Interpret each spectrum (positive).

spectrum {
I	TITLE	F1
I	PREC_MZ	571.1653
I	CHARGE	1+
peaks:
571.1650 Th, 999 [C28H21F2N8O4+ precursor]
553.1547 Th, 88 [C28H19F2N8O3+ (loss of H2O)]
409.1123 Th, 340
391.1018 Th, 313
366.1093 Th, 18
365.1053 Th, 510
247.0597 Th, 17
229.0488 Th, 25
}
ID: Level 4: C28H20F2N8O4 | [M+H]+. tR 0.7 min.

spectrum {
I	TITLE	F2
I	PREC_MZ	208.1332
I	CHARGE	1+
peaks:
208.1331 Th, 435 [C12H18NO2+ precursor]
190.0864 Th, 33
149.0596 Th, 999 [C9H9O2+ (loss of C3H9N)]
121.0646 Th, 52 [C8H9O+ (loss of C4H9NO)]
107.0490 Th, 180 [C7H7O+]
105.0697 Th, 62 [C8H9+]
102.9701 Th, 40
84.9594 Th, 165
60.0806 Th, 57 [C3H10N+]
58.0650 Th, 109 [C3H8N+]
}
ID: Composition C12H18NO2+; not identified further. tR 0.7 min.

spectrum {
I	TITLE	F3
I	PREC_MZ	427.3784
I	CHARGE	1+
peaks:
336.8037 Th, 212
269.2115 Th, 351 [C16H29O3+]
214.9948 Th, 122
147.0650 Th, 660 [C6H11O4+]
129.0544 Th, 999 [C6H9O3+]
128.9300 Th, 117
111.0438 Th, 727 [C6H7O2+]
101.0595 Th, 579 [C5H9O2+]
85.1010 Th, 943 [C6H13+]
71.0853 Th, 739 [C5H11+]
}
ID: C26H51O4+; most likely C26H50O4 as [M+H]+. No structure assigned. tR 1.7 min.

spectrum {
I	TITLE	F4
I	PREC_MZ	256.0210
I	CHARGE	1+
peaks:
256.0205 Th, 195 [C9H10N3O2S2+ precursor]
156.0111 Th, 999 [C6H6NO2S+ (piece *S(=O)(=O)c1ccc(N)cc1)]
138.0117 Th, 44
136.9509 Th, 46
110.0598 Th, 69 [C6H8NO+]
108.0441 Th, 557 [C6H6NO+]
101.0165 Th, 60 [C3H5N2S+]
92.0492 Th, 479 [C6H6N+ (piece *c1ccc(N)cc1)]
82.1162 Th, 47
65.0383 Th, 61 [C5H5+]
}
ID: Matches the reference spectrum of Sulfathiazole. Formula C9H9N3O2S2, ion [M+H]+, structure c1(NS(=O)(=O)c2ccc(N)cc2)nccs1. tR 1.9 min.

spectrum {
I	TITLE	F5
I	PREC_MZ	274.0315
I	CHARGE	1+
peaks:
274.0317 Th, 131 [C9H12N3O3S2+ precursor]
196.1120 Th, 219
181.0883 Th, 53
156.0113 Th, 999 [C6H6NO2S+]
119.0271 Th, 79 [C3H7N2OS+]
110.0598 Th, 44 [C6H8NO+]
108.0442 Th, 334 [C6H6NO+]
105.0697 Th, 50 [C8H9+]
101.0166 Th, 464 [C3H5N2S+]
92.0492 Th, 316 [C6H6N+]
}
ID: C9H12N3O3S2+; most likely C9H11N3O3S2 as [M+H]+. No structure assigned. tR 2.6 min.
Structure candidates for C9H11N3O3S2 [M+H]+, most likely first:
  0.12 Nc1ccc(S(=O)(=O)NC2=NC(O)CS2)cc1 (in silico)
  0.04 Nc1ccc(S(=O)(=O)NC2=NCCS2=O)cc1 (in silico)
  0.84 not listed

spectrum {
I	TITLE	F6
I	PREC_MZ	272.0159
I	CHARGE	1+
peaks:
272.0159 Th, 236 [C9H10N3O3S2+ precursor]
248.8788 Th, 33
220.8836 Th, 71
172.0062 Th, 999 [C6H6NO3S+]
126.0550 Th, 47 [C6H8NO2+]
124.0391 Th, 798 [C6H6NO2+]
108.0442 Th, 947 [C6H6NO+]
101.0166 Th, 639 [C3H5N2S+]
80.0492 Th, 124 [C5H6N+]
}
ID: C9H10N3O3S2+; most likely C9H9N3O3S2 as [M+H]+. No structure assigned. tR 2.7 min.
Structure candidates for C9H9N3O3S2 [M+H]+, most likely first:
  0.13 Nc1ccc(S(=O)(=O)Nc2nccs2)cc1O (in silico)
  0.04 4-(hydroxyamino)-N-(1,3-thiazol-2-yl)benzenesulfonamide, O=S(=O)(Nc1nccs1)c1ccc(NO)cc1
  0.04 3-amino-4-hydroxy-N-(1,3-thiazol-2-yl)benzenesulfonamide, Nc1cc(S(=O)(=O)Nc2nccs2)ccc1O
  0.79 not listed

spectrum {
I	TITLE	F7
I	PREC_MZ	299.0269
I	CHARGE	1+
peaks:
299.0268 Th, 401 [C10H11N4O3S2+ precursor]
283.0298 Th, 99
281.0507 Th, 104
253.8807 Th, 186
199.0171 Th, 999 [C7H7N2O3S+]
191.8801 Th, 152
163.0614 Th, 259 [C7H7N4O+]
135.0551 Th, 259 [C7H7N2O+]
108.0441 Th, 462 [C6H6NO+]
101.0164 Th, 202 [C3H5N2S+]
}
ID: C10H11N4O3S2+; most likely C10H10N4O3S2 as [M+H]+. No structure assigned. tR 3.0 min.
Structure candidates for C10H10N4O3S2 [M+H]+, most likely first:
  0.20 NC(=O)Nc1ccc(S(=O)(=O)Nc2nccs2)cc1 (in silico)
  0.80 not listed

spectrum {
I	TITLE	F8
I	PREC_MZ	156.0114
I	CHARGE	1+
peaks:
156.0113 Th, 33 [C6H6NO2S+ precursor]
120.0555 Th, 94
110.0599 Th, 341
108.0443 Th, 695 [C6H6NO+ (loss of OS)]
92.0494 Th, 999 [C6H6N+ (loss of O2S)]
80.0493 Th, 108 [C5H6N+ (loss of CO2S)]
65.0385 Th, 586 [C5H5+ (loss of CHNO2S)]
}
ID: Composition C6H6NO2S+; not identified further. tR 3.1 min.

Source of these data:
Mass spectrometer: Orbitrap Fusion Lumos
Study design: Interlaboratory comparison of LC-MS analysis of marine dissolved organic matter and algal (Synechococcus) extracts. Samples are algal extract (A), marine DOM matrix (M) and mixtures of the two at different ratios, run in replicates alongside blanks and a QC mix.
Sample metadata: method: positive mode, MS2, Orbitrap Fusion Lumos; run type: pooled QC
Data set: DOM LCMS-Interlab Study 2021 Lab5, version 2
